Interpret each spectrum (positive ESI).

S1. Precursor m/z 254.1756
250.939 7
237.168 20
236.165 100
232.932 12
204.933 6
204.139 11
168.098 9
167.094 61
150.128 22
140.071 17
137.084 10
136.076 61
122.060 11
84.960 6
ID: Likely formula C14H23NO3 ([M+H]+, ion C14H24NO3+). Estimated probability 0.95. RT 3.4 min.
Annotated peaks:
- m/z 122.060 C7H8NO+
- m/z 136.076 C8H10NO+
- m/z 137.084 C8H11NO+•
- m/z 140.071 C7H10NO2+
- m/z 150.128 C10H16N+
- m/z 167.094 C9H13NO2+•
- m/z 204.139 C13H18NO+
- m/z 236.165 C14H22NO2+

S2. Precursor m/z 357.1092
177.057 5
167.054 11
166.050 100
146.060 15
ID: No confident match or formula. RT 3.0 min.

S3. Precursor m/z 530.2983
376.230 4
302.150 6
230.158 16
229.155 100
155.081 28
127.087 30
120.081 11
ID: Likely formula C27H39N5O6 ([M+H]+, ion C27H40N5O6+). Estimated probability 0.98. RT 2.8 min.
Annotated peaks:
- m/z 120.081 C8H10N+
- m/z 127.087 C6H11N2O+
- m/z 155.081 C7H11N2O2+
- m/z 229.155 C11H21N2O3+
- m/z 302.150 C16H20N3O3+
Possible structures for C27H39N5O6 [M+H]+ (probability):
- 49% CCC(C)C(NC(=O)C1CCCN1C(=O)C(Cc1ccccc1)NC(=O)C1CCCN1C(=O)CN)C(=O)O
- 21% CC(C)CC(NC(=O)C1CCCN1C(=O)C(Cc1ccccc1)NC(=O)C1CCCN1C(=O)CN)C(=O)O
- 30% something else

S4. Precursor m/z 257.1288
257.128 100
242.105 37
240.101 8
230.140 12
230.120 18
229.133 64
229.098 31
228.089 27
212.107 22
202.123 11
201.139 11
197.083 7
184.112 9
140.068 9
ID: The ion is C15H17N2O2+. Estimated probability 1.00. RT 3.2 min.
Annotated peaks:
- m/z 184.112 C13H14N+
- m/z 197.083 C13H11NO+•
- m/z 201.139 C13H17N2+
- m/z 202.123 C13H16NO+
- m/z 212.107 C14H14NO+
- m/z 228.089 C13H12N2O2+•
- m/z 229.098 C13H13N2O2+
- m/z 229.133 C14H17N2O+
- m/z 240.101 C15H14NO2+
- m/z 242.105 C14H14N2O2+•
- m/z 257.128 precursor

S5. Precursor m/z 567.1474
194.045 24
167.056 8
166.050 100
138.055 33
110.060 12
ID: Unknown. RT 2.7 min.

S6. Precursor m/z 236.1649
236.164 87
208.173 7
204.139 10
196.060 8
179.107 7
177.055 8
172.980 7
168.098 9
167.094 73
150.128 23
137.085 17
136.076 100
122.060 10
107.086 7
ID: The ion is C14H22NO2+. Estimated probability 0.99. RT 3.4 min.
Annotated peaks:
- m/z 107.086 C8H11+
- m/z 122.060 C7H8NO+
- m/z 136.076 C8H10NO+
- m/z 137.085 C8H11NO+•
- m/z 150.128 C10H16N+
- m/z 167.094 C9H13NO2+•
- m/z 179.107 C11H15O2+
- m/z 204.139 C13H18NO+
- m/z 236.164 precursor

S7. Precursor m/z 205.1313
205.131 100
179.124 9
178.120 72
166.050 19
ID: The ion is C10H18N2NaO+. Estimated probability 0.94. RT 2.9 min.
Annotated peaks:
- m/z 178.120 C9H17NNaO+
- m/z 205.131 precursor

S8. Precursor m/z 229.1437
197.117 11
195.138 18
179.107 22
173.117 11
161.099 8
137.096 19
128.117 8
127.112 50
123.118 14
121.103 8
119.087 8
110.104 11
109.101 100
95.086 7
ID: Likely formula C12H20O4 ([M+H]+, ion C12H21O4+). Estimated probability 0.96. RT 3.3 min.
Annotated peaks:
- m/z 95.086 C7H11+
- m/z 109.101 C8H13+
- m/z 127.112 C8H15O+
- m/z 137.096 C9H13O+
- m/z 173.117 C9H17O3+
- m/z 179.107 C11H15O2+
- m/z 197.117 C11H17O3+

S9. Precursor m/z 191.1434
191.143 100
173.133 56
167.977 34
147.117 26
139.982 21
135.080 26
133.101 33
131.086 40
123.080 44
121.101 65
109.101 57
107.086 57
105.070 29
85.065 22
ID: The ion is C13H19O+. Estimated probability 1.00. RT 3.2 min.
Annotated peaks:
- m/z 85.065 C5H9O+
- m/z 105.070 C8H9+
- m/z 107.086 C8H11+
- m/z 109.101 C8H13+
- m/z 121.101 C9H13+
- m/z 123.080 C8H11O+
- m/z 131.086 C10H11+
- m/z 133.101 C10H13+
- m/z 135.080 C9H11O+
- m/z 147.117 C11H15+
- m/z 173.133 C13H17+
- m/z 191.143 precursor
Possible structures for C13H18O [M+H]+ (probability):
- 32% 4-(2,6,6-trimethylcyclohex-2-en-1-ylidene)but-3-en-2-one, CC(=O)C=C=C1C(C)=CCCC1(C)C
- 7% 4-[(E)-but-2-enylidene]-3,5,5-trimethylcyclohex-2-en-1-one, CC=CC=C1C(C)=CC(=O)CC1(C)C
- 61% something else

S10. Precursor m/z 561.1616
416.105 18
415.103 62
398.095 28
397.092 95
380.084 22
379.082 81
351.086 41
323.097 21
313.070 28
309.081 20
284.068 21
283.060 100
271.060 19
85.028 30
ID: [M+H]+ of C27H28O13: cassiaoccidentalin A, CC1OC(c2c(O)cc3oc(-c4ccc(O)cc4)cc(=O)c3c2O)C(OC2OC(C)C(O)C(O)C2O)C(=O)C1O, or an isomer much like it. Estimated probability 0.92. RT 3.1 min.
Annotated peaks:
- m/z 85.028 C4H5O2+
- m/z 271.060 C15H11O5+
- m/z 283.060 C16H11O5+
- m/z 284.068 C16H12O5+•
- m/z 309.081 C11H17O10+
- m/z 313.070 C17H13O6+
- m/z 323.097 C12H19O10+
- m/z 351.086 C20H15O6+
- m/z 379.082 C21H15O7+
- m/z 397.092 C21H17O8+
- m/z 415.103 C21H19O9+
Possible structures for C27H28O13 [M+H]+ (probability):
- 17% cassiaoccidentalin A, CC1OC(c2c(O)cc3oc(-c4ccc(O)cc4)cc(=O)c3c2O)C(OC2OC(C)C(O)C(O)C2O)C(=O)C1O
- 4% CC1OC(c2c(O)cc(O)c3c(=O)cc(-c4ccc(O)cc4)oc23)C(OC2OC(C)C(O)C(O)C2O)C(=O)C1O
- 79% something else

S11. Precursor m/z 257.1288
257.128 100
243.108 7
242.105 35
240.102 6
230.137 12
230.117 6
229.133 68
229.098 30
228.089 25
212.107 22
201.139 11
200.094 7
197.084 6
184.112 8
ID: The ion is C15H17N2O2+. Estimated probability 1.00. RT 3.6 min.
Annotated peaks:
- m/z 184.112 C13H14N+
- m/z 200.094 C12H12N2O+•
- m/z 201.139 C13H17N2+
- m/z 212.107 C14H14NO+
- m/z 228.089 C13H12N2O2+•
- m/z 229.098 C13H13N2O2+
- m/z 229.133 C14H17N2O+
- m/z 230.117 C14H16NO2+
- m/z 240.102 C15H14NO2+
- m/z 242.105 C14H14N2O2+•
- m/z 257.128 precursor

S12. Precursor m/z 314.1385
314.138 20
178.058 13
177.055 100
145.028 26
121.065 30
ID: [M+H]+, C18H19NO4, COc1cc(C=CC(=O)NCCc2ccc(O)cc2)ccc1O, feruloyltyramine [level 2]. RT 3.1 min.
Annotated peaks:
- m/z 121.065 C8H9O+ (*CCc1ccc(O)cc1)
- m/z 145.028 C9H5O2+
- m/z 177.055 C10H9O3+ feruloyl acylium
- m/z 314.138 precursor

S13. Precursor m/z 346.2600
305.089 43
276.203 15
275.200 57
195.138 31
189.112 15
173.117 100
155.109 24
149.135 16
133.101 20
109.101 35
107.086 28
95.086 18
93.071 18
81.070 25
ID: Likely formula C18H32O5 ([M+NH4]+, ion C18H36NO5+). Class: Fatty Acyls. Estimated probability 0.97. RT 3.6 min.
Annotated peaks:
- m/z 81.070 C6H9+
- m/z 93.071 C7H9+
- m/z 95.086 C7H11+
- m/z 107.086 C8H11+
- m/z 109.101 C8H13+
- m/z 133.101 C10H13+
- m/z 173.117 C9H17O3+
- m/z 189.112 C9H17O4+
- m/z 275.200 C18H27O2+

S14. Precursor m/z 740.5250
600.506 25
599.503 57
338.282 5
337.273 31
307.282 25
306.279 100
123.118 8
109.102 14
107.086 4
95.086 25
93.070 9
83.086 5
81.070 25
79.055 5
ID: Level 3: PE 36:4 | C41H74NO8P | [M+H]+. Only the total of carbons and double bonds is known. RT 3.7 min.
Annotated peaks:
- m/z 79.055 C6H7+
- m/z 81.070 C6H9+
- m/z 83.086 C6H11+
- m/z 93.070 C7H9+
- m/z 95.086 C7H11+
- m/z 107.086 C8H11+
- m/z 123.118 C9H15+
- m/z 306.279 C20H36NO+
- m/z 337.273 C21H37O3+
- m/z 338.282 C17H41NO3P+
- m/z 599.503 C39H67O4+

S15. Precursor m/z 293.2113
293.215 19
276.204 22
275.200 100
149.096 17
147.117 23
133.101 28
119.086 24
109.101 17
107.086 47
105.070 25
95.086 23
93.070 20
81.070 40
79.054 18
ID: The ion is C18H29O3+. Class: Fatty Acyls. Estimated probability 1.00. RT 3.5 min.
Annotated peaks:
- m/z 79.054 C6H7+
- m/z 81.070 C6H9+
- m/z 93.070 C7H9+
- m/z 95.086 C7H11+
- m/z 105.070 C8H9+
- m/z 107.086 C8H11+
- m/z 109.101 C8H13+
- m/z 119.086 C9H11+
- m/z 133.101 C10H13+
- m/z 147.117 C11H15+
- m/z 149.096 C10H13O+
- m/z 275.200 C18H27O2+

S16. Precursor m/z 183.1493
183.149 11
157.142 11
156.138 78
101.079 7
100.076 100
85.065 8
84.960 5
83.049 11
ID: Likely formula C10H18N2O ([M+H]+, ion C10H19N2O+). Estimated probability 0.98. RT 2.9 min.
Annotated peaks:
- m/z 83.049 C5H7O+
- m/z 85.065 C5H9O+
- m/z 100.076 C5H10NO+
- m/z 156.138 C9H18NO+
- m/z 183.149 precursor

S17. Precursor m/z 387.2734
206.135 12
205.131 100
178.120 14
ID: The ion is C20H36N4NaO2+. Estimated probability 0.98. RT 2.9 min.
Annotated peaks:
- m/z 178.120 C9H17NNaO+
- m/z 205.131 C10H18N2NaO+

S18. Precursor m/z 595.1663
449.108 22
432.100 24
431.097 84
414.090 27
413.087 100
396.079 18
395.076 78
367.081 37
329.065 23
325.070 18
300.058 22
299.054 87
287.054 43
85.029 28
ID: The ion is C27H31O15+. Estimated probability 1.00. RT 2.7 min.
Annotated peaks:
- m/z 85.029 C4H5O2+
- m/z 287.054 C15H11O6+
- m/z 299.054 C16H11O6+
- m/z 325.070 C18H13O6+
- m/z 329.065 C17H13O7+
- m/z 367.081 C20H15O7+
- m/z 413.087 C21H17O9+
- m/z 431.097 C21H19O10+
- m/z 449.108 C21H21O11+

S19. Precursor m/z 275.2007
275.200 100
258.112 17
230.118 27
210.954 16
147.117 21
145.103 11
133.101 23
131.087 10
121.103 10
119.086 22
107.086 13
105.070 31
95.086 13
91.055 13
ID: The ion is C18H27O2+. Estimated probability 0.99. RT 3.5 min.
Annotated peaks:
- m/z 91.055 C7H7+
- m/z 95.086 C7H11+
- m/z 105.070 C8H9+
- m/z 107.086 C8H11+
- m/z 119.086 C9H11+
- m/z 133.101 C10H13+
- m/z 147.117 C11H15+
- m/z 275.200 precursor

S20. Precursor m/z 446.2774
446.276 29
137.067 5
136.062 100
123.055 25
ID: Unknown. RT 3.6 min.

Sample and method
Sample origin: Zea mays
MS platform: Q-Exactive
Preparation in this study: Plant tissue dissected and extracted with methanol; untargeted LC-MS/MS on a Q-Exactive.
Material: corn plant tissue
Extract: methanol
Treatment: untreated control
Dataset: Corn-Bacillus Interaction V
MassIVE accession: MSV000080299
